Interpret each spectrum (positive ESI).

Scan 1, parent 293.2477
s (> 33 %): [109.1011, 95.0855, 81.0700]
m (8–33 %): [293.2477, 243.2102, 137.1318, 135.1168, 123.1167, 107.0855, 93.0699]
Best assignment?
Ion C19H33O2+, likely [M+H]+ of C19H32O2; structure open. Likely class: Fatty Acyls. Retention time: 363 s.
Peak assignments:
- 293.2477 precursor
- 243.2102 C18H27+ (CH6O2 lost)
- 137.1318 C10H17+ (C9H16O2 lost)
- 135.1168 C10H15+ (C9H18O2 lost)
- 123.1167 C9H15+ (C10H18O2 lost)
- 109.1011 C8H13+ (C11H20O2 lost)
- 107.0855 C8H11+ (C11H22O2 lost)
- 95.0855 C7H11+ (C12H22O2 lost)
- 93.0699 C7H9+
- 81.0700 C6H9+

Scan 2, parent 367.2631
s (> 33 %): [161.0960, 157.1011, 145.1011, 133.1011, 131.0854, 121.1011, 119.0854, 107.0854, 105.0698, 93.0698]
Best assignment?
The ion is C25H35O2+. Likely class: Prenol lipids. Retention time: 355 s.
Peak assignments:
- 161.0960 C11H13O+
- 157.1011 C12H13+
- 145.1011 C11H13+
- 133.1011 C10H13+
- 131.0854 C10H11+
- 119.0854 C9H11+
- 107.0854 C8H11+
- 105.0698 C8H9+
- 93.0698 C7H9+
Candidates, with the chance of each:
- CC(C=O)=CC=CC=C(C)C=CC=C(C)C=CC1C(C)=CC(O)CC1(C)C as [M+H]+: 19%
- CC(C=O)=CC=CC=C(C)C=CC=C(C)C=CC1(O)C(C)(C)CCCC1(C)O as [M+H-H2O]+: 8%
- not listed: 73%

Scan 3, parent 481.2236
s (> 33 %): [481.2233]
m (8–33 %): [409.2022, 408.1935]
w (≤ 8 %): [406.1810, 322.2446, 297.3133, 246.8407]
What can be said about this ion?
Unassigned. Retention time: 375 s.

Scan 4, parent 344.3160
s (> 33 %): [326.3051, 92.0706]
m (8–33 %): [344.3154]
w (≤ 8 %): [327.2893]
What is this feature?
Ion C20H42NO3+, likely [M+H]+ of C20H41NO3; structure open. Retention time: 350 s.
Peak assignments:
- 344.3154 precursor
- 327.2893 C20H39O3+ (NH3 lost)
- 326.3051 C20H40NO2+ (H2O lost)
- 92.0706 C3H10NO2+

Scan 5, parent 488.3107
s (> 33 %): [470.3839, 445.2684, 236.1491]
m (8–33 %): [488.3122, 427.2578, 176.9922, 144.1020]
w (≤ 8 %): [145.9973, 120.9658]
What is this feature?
The ion is C23H48NNaO6P+. Likely class: Glycerophospholipids. Retention time: 341 s.
Peak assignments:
- 488.3122 precursor
- 445.2684 C21H43NaO6P+ (C2H5N lost)
- 427.2578 C21H41NaO5P+ (C2H7NO lost)
- 176.9922 C3H7NaO5P+
- 145.9973 C2H6NNaO3P+
- 144.1020 C7H14NO2+

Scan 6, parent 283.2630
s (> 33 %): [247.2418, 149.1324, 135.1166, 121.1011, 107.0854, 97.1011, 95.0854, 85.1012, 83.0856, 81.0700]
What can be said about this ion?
The ion is C18H35O2+. Retention time: 341 s.
Peak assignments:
- 247.2418 C18H31+ (2 H2O lost)
- 149.1324 C11H17+ (C7H18O2 lost)
- 135.1166 C10H15+ (C8H20O2 lost)
- 107.0854 C8H11+ (C10H24O2 lost)
- 97.1011 C7H13+ (C11H22O2 lost)
- 95.0854 C7H11+ (C11H24O2 lost)
- 85.1012 C6H13+ (C12H22O2 lost)
- 83.0856 C6H11+
- 81.0700 C6H9+

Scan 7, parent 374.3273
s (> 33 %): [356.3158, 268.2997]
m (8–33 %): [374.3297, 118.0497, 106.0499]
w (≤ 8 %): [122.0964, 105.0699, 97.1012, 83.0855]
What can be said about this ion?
Ion C21H44NO4+, likely [M+H]+ of C21H43NO4; structure open. Retention time: 354 s.
Peak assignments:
- 374.3297 precursor
- 356.3158 C21H42NO3+ (H2O lost)
- 268.2997 C18H38N+ (C3H6O4 lost)
- 122.0964 C8H12N+
- 118.0497 C4H8NO3+
- 106.0499 C3H8NO3+
- 105.0699 C8H9+
- 97.1012 C7H13+
- 83.0855 C6H11+

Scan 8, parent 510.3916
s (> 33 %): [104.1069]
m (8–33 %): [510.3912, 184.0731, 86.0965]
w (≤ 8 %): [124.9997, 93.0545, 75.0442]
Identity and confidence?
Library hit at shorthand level: LPC O-18:0 | C26H56NO6P | [M+H]+. (ether lysophosphatidylcholine). Retention time: 344 s.
Peak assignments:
- 510.3912 precursor
- 184.0731 C5H15NO4P+
- 124.9997 C2H6O4P+
- 104.1069 C5H14NO+
- 86.0965 C5H12N+
- 75.0442 C3H7O2+

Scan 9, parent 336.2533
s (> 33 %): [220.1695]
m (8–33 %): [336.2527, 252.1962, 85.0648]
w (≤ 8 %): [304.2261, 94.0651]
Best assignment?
Ion C20H34NO3+, likely [M+H]+ of C20H33NO3; structure open. Retention time: 361 s.
Peak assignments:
- 336.2527 precursor
- 304.2261 C19H30NO2+ (CH4O lost)
- 252.1962 C15H26NO2+ (C5H8O lost)
- 220.1695 C14H22NO+ (C6H12O2 lost)
- 94.0651 C6H8N+
- 85.0648 C5H9O+

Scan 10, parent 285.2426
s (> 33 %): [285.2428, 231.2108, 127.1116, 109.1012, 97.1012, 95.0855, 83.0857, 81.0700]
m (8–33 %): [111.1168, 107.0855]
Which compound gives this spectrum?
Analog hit: 16-hydroxypalmitic acid | O=C(O)CCCCCCCCCCCCCCCO | [M+H]+ | delta +12.0000 | +C. Formula C17H32O3, [M+H]+. The scaffold is a hypothesis. Retention time: 331 s.
Peak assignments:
- 285.2428 precursor
- 231.2108 C17H27+ (3 H2O lost)
- 111.1168 C8H15+ (C9H18O3 lost)
- 109.1012 C8H13+ (C9H20O3 lost)
- 107.0855 C8H11+ (C9H22O3 lost)
- 97.1012 C7H13+ (C10H20O3 lost)
- 95.0855 C7H11+ (C10H22O3 lost)
- 83.0857 C6H11+
- 81.0700 C6H9+

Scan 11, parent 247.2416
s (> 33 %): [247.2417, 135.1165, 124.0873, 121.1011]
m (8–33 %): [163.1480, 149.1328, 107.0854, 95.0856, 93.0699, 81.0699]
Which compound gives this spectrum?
The ion is C18H31+. Retention time: 342 s.
Peak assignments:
- 247.2417 precursor
- 163.1480 C12H19+ (C6H12 lost)
- 149.1328 C11H17+ (C7H14 lost)
- 135.1165 C10H15+ (C8H16 lost)
- 107.0854 C8H11+ (C10H20 lost)
- 95.0856 C7H11+ (C11H20 lost)
- 93.0699 C7H9+ (C11H22 lost)
- 81.0699 C6H9+ (C12H22 lost)

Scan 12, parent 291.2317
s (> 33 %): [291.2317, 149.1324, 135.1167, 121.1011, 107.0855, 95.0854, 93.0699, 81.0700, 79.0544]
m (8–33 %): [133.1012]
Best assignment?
The ion is C19H31O2+. Likely class: Fatty Acyls. Retention time: 340 s.
Peak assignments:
- 291.2317 precursor
- 149.1324 C11H17+ (C8H14O2 lost)
- 135.1167 C10H15+ (C9H16O2 lost)
- 133.1012 C10H13+ (C9H18O2 lost)
- 107.0855 C8H11+ (C11H20O2 lost)
- 95.0854 C7H11+ (C12H20O2 lost)
- 93.0699 C7H9+ (C12H22O2 lost)
- 81.0700 C6H9+
- 79.0544 C6H7+

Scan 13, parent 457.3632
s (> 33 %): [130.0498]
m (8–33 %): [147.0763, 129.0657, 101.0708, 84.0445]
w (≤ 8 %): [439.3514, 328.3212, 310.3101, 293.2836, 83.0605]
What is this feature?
Ion C25H49N2O5+, likely [M+H]+ of C25H48N2O5; structure open. Likely class: Carboxylic acids and derivatives. Retention time: 373 s.
Peak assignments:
- 439.3514 C25H47N2O4+ (H2O lost)
- 328.3212 C20H42NO2+ (C5H7NO3 lost)
- 310.3101 C20H40NO+ (C5H9NO4 lost)
- 293.2836 C20H37O+ (C5H12N2O4 lost)
- 147.0763 C5H11N2O3+
- 130.0498 C5H8NO3+
- 129.0657 C5H9N2O2+
- 101.0708 C4H9N2O+
- 84.0445 C4H6NO+
- 83.0605 C4H7N2+
Candidates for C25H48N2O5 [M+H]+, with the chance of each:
- CCCCCCCCCCCCCCCCCC(O)CC(=O)NC(CCC(N)=O)C(=O)O (in silico): 20%
- not listed: 80%

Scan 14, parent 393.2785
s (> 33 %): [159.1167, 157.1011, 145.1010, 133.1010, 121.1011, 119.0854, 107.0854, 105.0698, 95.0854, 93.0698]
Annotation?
Ion C27H37O2+, likely [M+H]+ of C27H36O2; structure open. Likely class: Prenol lipids. Retention time: 374 s.
Peak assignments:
- 159.1167 C12H15+
- 157.1011 C12H13+
- 145.1010 C11H13+
- 133.1010 C10H13+
- 119.0854 C9H11+
- 107.0854 C8H11+
- 105.0698 C8H9+
- 95.0854 C7H11+
- 93.0698 C7H9+
Candidates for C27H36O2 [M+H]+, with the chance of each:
- 3-hydroxy-10'-apo-alpha-carotenal, CC(C=CC=O)=CC=CC=C(C)C=CC=C(C)C=CC1C(C)=CC(O)CC1(C)C: 37%
- not listed: 63%

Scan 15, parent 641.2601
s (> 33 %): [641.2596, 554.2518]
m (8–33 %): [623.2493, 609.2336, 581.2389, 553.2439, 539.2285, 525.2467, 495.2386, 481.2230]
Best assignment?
Ion C35H37N4O8+, likely [M+H]+ of C35H36N4O8; structure open. Likely class: Tetrapyrroles and derivatives. Retention time: 389 s.
Peak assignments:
- 641.2596 precursor
- 623.2493 C35H35N4O7+ (H2O lost)
- 609.2336 C34H33N4O7+ (CH4O lost)
- 581.2389 C33H33N4O6+ (C2H4O2 lost)
- 553.2439 C32H33N4O5+ (C3H4O3 lost)
- 539.2285 C31H31N4O5+ (C4H6O3 lost)

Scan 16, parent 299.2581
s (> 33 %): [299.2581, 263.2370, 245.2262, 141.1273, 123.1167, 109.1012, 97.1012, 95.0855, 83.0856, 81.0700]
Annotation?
The ion is C18H35O3+. Retention time: 357 s.
Peak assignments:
- 299.2581 precursor
- 263.2370 C18H31O+ (2 H2O lost)
- 245.2262 C18H29+ (3 H2O lost)
- 141.1273 C9H17O+ (C9H18O2 lost)
- 123.1167 C9H15+ (C9H20O3 lost)
- 109.1012 C8H13+ (C10H22O3 lost)
- 97.1012 C7H13+
- 95.0855 C7H11+
- 83.0856 C6H11+
- 81.0700 C6H9+

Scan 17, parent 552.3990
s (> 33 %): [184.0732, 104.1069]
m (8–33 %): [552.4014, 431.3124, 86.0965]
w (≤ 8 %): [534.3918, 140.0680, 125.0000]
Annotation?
[M+H]+ of LPC 20:0, C28H58NO7P (rule-based lipid annotation). Retention time: 343 s.
Peak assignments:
- 552.4014 precursor
- 534.3918 C28H57NO6P+ (H2O lost)
- 184.0732 C5H15NO4P+
- 125.0000 C2H6O4P+
- 104.1069 C5H14NO+
- 86.0965 C5H12N+

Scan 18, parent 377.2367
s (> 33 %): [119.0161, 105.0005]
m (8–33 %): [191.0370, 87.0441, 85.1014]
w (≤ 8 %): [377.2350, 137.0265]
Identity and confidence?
Ion C19H37O5S+, likely [M+H]+ of C19H36O5S; structure open. Likely class: Carboxylic acids and derivatives. Retention time: 354 s.
Peak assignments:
- 377.2350 precursor
- 191.0370 C7H11O4S+ (C12H26O lost)
- 137.0265 C4H9O3S+
- 119.0161 C4H7O2S+
- 105.0005 C3H5O2S+
- 87.0441 C4H7O2+
- 85.1014 C6H13+

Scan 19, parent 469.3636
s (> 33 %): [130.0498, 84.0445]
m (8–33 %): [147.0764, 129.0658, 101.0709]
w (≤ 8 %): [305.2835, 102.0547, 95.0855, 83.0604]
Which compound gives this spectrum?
Ion C26H49N2O5+, likely [M+H]+ of C26H48N2O5; structure open. Likely class: Carboxylic acids and derivatives. Retention time: 361 s.
Peak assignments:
- 305.2835 C21H37O+ (C5H12N2O4 lost)
- 147.0764 C5H11N2O3+
- 130.0498 C5H8NO3+
- 129.0658 C5H9N2O2+
- 102.0547 C4H8NO2+
- 101.0709 C4H9N2O+
- 95.0855 C7H11+
- 84.0445 C4H6NO+
- 83.0604 C4H7N2+
Candidates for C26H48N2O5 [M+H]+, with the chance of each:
- CC(=O)CCCCCCCCCCCCCCCCCCC(=O)NC(CCC(N)=O)C(=O)O (in silico): 17%
- not listed: 83%

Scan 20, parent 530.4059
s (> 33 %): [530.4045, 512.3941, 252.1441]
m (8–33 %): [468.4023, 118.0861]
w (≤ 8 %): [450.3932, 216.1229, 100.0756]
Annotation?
The ion is C29H56NO7+. Retention time: 349 s.
Peak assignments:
- 530.4045 precursor
- 512.3941 C29H54NO6+ (H2O lost)
- 450.3932 C28H52NO3+ (CH4O4 lost)
- 252.1441 C10H22NO6+
- 216.1229 C10H18NO4+
- 118.0861 C5H12NO2+
- 100.0756 C5H10NO+
Candidates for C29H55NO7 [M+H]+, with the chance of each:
- CCCCCCCCCC=CCCCCCCCC(=O)OCC(O)COC(OCC[N+](C)(C)C)C(=O)[O-]: 37%
- not listed: 63%

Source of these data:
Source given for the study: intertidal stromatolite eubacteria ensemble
Instrument: Q Exactive
Preparation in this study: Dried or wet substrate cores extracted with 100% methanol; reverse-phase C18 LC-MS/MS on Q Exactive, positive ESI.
Extract: methanol (100%)
Method: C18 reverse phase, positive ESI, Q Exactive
Material: stromatolite substrate core
Time: day 2
Setting: Middle of pool
Core depth: middle
Title: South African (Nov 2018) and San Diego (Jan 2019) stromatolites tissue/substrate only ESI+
